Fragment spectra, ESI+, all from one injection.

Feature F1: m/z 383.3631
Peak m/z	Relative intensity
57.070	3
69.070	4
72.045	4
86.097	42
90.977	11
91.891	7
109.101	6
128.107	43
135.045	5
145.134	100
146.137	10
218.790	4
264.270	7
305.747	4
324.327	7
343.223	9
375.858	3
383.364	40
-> C23H47N2O2+; most likely C23H46N2O2 as [M+H]+. No structure assigned. (p = 0.96). RT = 6.3 min.
Chance of each structure for C23H46N2O2 [M+H]+: CCCCCCCCCCCCCCCC(=O)NCCCCCNC(C)=O (in silico): 19% | none of these: 81%
Fragment ions: m/z 69.070 C5H9+ | m/z 86.097 C5H12N+ | m/z 109.101 C8H13+ | m/z 128.107 C7H14NO+ | m/z 145.134 C7H17N2O+ | m/z 264.270 C18H34N+ (loss of C5H13NO2) | m/z 324.327 C21H42NO+ (loss of C2H5NO) | m/z 383.364 C23H47N2O2+ (precursor)

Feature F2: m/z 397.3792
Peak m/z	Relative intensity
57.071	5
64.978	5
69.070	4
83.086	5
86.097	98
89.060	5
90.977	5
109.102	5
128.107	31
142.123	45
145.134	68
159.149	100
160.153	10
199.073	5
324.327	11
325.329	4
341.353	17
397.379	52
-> C24H49N2O2+; most likely C24H48N2O2 as [M+H]+. No structure assigned. (p = 0.94). RT = 6.5 min.
Chance of each structure for C24H48N2O2 [M+H]+: CCCCCCCCCCCCCCCC(=O)NCCCCCNC(=O)CC (in silico): 13% | none of these: 87%
Fragment ions: m/z 57.071 C4H9+ | m/z 69.070 C5H9+ | m/z 83.086 C6H11+ | m/z 86.097 C5H12N+ | m/z 109.102 C8H13+ | m/z 128.107 C7H14NO+ | m/z 142.123 C8H16NO+ | m/z 145.134 C7H17N2O+ | m/z 159.149 C8H19N2O+ | m/z 324.327 C21H42NO+ (loss of C3H7NO) | m/z 341.353 C21H45N2O+ (loss of C3H4O) | m/z 397.379 C24H49N2O2+ (precursor)

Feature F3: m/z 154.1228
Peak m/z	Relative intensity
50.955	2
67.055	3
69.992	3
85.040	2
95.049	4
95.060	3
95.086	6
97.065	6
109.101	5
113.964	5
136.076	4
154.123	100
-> Ion formula C9H16NO+; adduct and structure open. (p = 0.97). RT = 6.5 min.
Fragment ions: m/z 67.055 C5H7+ (loss of C4H9NO) | m/z 95.049 C6H7O+ (loss of C3H9N) | m/z 95.086 C7H11+ (loss of C2H5NO) | m/z 97.065 C6H9O+ (loss of C3H7N) | m/z 109.101 C8H13+ (loss of CH3NO) | m/z 154.123 C9H16NO+ (precursor)

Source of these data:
Organism: Homo sapiens
Acquired on: Q Exactive
Study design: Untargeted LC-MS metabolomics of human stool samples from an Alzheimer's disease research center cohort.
Run details: material: stool
Data set: U19 Stanford ADRC Samples
Repository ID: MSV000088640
